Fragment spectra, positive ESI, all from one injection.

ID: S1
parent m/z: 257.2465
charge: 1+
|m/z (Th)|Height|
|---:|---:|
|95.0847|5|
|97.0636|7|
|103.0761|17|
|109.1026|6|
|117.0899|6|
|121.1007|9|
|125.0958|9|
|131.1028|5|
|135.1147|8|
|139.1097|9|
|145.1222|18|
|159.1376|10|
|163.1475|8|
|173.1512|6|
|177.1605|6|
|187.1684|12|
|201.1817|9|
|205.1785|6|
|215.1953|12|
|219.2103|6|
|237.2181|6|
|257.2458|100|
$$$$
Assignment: Composition C16H33O2+; not identified further. Class: Fatty Acyls. Retention 143 s.
Peaks: 257.2458 C16H33O2+ precursor; 201.1817 C12H25O2+ loss of C4H8; 187.1684 C11H23O2+ loss of C5H10; 173.1512 C10H21O2+ loss of C6H12; 159.1376 C9H19O2+ loss of C7H14; 145.1222 C8H17O2+; 139.1097 C9H15O+; 135.1147 C10H15+; 125.0958 C8H13O+; 121.1007 C9H13+; 117.0899 C6H13O2+; 103.0761 C5H11O2+; 97.0636 C6H9O+; 95.0847 C7H11+
Possible structures for C16H32O2 [M+H]+ (probability): Methyl pentadecanoate, CCCCCCCCCCCCCCC(=O)OC, p=30%; other, p=70%

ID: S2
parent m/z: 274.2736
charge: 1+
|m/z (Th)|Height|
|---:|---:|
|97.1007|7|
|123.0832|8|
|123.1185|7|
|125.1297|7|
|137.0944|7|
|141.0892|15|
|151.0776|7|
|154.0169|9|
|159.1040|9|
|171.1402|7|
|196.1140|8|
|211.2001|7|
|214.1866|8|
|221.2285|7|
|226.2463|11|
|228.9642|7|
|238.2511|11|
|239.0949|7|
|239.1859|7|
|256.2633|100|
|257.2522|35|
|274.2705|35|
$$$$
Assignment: Composition C16H36NO2+; not identified further. Retention 297 s.
Peaks: 274.2705 C16H36NO2+ precursor; 256.2633 C16H34NO+ loss of H2O; 238.2511 C16H32N+ loss of 2 H2O; 97.1007 C7H13+

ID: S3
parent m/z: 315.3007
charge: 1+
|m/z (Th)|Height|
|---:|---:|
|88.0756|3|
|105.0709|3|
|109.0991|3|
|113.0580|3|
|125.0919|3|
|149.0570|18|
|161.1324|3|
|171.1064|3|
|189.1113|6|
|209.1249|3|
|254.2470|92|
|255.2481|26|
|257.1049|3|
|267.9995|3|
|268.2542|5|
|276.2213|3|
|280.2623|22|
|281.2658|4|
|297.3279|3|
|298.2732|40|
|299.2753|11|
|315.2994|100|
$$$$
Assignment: Ion C18H39N2O2+, likely [M+H]+ of C18H38N2O2; structure open. Retention 298 s.
Peaks: 315.2994 C18H39N2O2+ precursor; 298.2732 C18H36NO2+ loss of NH3; 280.2623 C18H34NO+ loss of H2O + NH3; 254.2470 C16H32NO+ loss of C2H7NO
Possible structures for C18H38N2O2 [M+H]+ (probability): N-[2-(2-hydroxyethylamino)ethyl]tetradecanamide, CCCCCCCCCCCCCC(=O)NCCNCCO, p=30%; N-(2-aminoethyl)-N-(2-hydroxyethyl)tetradecanamide, CCCCCCCCCCCCCC(=O)N(CCN)CCO, p=7%; other, p=63%

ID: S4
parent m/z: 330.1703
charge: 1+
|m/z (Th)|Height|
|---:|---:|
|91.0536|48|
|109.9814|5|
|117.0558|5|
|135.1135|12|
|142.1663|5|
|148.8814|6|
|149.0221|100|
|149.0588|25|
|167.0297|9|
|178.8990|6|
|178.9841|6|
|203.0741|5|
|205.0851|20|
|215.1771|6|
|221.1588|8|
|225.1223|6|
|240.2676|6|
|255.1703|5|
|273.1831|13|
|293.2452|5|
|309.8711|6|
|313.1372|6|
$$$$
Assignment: Composition C19H24NO4+; not identified further. Class: Benzene and substituted derivatives. Retention 374 s.
Peaks: 255.1703 C18H23O+ loss of CHNO3; 215.1771 C16H23+; 205.0851 C12H13O3+; 149.0588 C9H9O2+; 149.0221 C8H5O3+; 91.0536 C7H7+
Possible structures for C19H20O4 [M+NH4]+ (probability): Benzyl butyl phthalate, CCCCOC(=O)c1ccccc1C(=O)OCc1ccccc1, p=30%; other, p=70%

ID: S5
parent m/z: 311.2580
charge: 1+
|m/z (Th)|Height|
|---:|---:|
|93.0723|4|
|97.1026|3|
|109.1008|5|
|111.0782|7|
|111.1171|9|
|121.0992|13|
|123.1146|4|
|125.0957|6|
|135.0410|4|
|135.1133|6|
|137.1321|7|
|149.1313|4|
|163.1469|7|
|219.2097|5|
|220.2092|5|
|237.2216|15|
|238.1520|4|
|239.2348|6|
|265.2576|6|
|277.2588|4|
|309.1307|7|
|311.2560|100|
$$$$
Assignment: Composition C19H35O3+; not identified further. Retention 407 s.
Peaks: 311.2560 C19H35O3+ precursor; 239.2348 C16H31O+ loss of C3H4O2; 237.2216 C16H29O+ loss of C3H6O2; 219.2097 C16H27+ loss of C3H8O3; 163.1469 C12H19+; 149.1313 C11H17+; 137.1321 C10H17+; 125.0957 C8H13O+; 123.1146 C9H15+; 121.0992 C9H13+; 111.1171 C8H15+; 111.0782 C7H11O+; 109.1008 C8H13+

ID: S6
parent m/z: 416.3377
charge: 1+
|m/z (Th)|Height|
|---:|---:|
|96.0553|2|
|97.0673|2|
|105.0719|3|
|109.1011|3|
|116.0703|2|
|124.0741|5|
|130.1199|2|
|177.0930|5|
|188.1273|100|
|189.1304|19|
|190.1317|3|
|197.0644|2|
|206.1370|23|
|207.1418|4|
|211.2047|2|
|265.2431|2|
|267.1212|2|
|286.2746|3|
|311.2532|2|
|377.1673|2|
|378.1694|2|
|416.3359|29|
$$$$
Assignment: Ion C23H46NO5+, likely [M+H]+ of C23H45NO5; structure open. Class: Fatty Acyls. Retention 419 s.
Peaks: 416.3359 C23H46NO5+ precursor; 206.1370 C9H20NO4+; 188.1273 C9H18NO3+; 124.0741 C7H10NO+
Possible structures for C23H45NO5 [M+H]+ (probability): CCCCCCCCCCCCCC(=O)OCCCNC(=O)C(O)C(C)(C)CO (in silico), p=14%; other, p=86%

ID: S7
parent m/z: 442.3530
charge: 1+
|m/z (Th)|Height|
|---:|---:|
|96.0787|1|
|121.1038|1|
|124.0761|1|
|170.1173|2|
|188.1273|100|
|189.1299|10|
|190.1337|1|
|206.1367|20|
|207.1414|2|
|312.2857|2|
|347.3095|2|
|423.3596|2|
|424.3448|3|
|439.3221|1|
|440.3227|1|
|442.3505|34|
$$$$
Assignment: Ion C25H48NO5+, likely [M+H]+ of C25H47NO5; structure open. Retention 432 s.
Peaks: 442.3505 C25H48NO5+ precursor; 206.1367 C9H20NO4+; 188.1273 C9H18NO3+

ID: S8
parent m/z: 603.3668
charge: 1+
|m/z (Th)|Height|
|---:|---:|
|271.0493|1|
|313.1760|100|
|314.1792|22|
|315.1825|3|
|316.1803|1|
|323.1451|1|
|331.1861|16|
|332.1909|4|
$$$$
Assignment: Composition C36H52NaO6+; not identified further. Retention 434 s.

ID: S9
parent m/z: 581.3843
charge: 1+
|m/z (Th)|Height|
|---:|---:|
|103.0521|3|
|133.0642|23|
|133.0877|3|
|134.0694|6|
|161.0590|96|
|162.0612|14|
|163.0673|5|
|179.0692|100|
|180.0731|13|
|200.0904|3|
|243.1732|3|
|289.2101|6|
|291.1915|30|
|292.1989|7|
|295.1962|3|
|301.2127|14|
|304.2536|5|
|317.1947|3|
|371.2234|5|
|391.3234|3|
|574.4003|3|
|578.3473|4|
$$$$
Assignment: Composition C36H53O6+; not identified further. Class: Cinnamic acids and derivatives. Retention 434 s.
Peaks: 371.2234 C23H31O4+; 301.2127 C20H29O2+; 291.1915 C18H27O3+; 179.0692 C10H11O3+; 161.0590 C10H9O2+; 133.0642 C9H9O+
Possible structures for C18H26O3 [2M+H]+ (probability): Octinoxate, CCCCC(CC)COC(=O)C=Cc1ccc(OC)cc1, p=30%; octyl 3-(4-methoxyphenyl)prop-2-enoate, CCCCCCCCOC(=O)C=Cc1ccc(OC)cc1, p=17%; octan-2-yl (E)-3-(4-methoxyphenyl)prop-2-enoate, CCCCCCC(C)OC(=O)C=Cc1ccc(OC)cc1, p=3%; octan-3-yl 3-(4-methoxyphenyl)prop-2-enoate, CCCCCC(CC)OC(=O)C=Cc1ccc(OC)cc1, p=3%; other, p=47%

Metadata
Organism: Homo sapiens
Acquired on: maXis
Study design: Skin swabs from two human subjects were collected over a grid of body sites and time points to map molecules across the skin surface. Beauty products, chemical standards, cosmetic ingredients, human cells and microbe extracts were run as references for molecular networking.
Material: skin swab
Dataset: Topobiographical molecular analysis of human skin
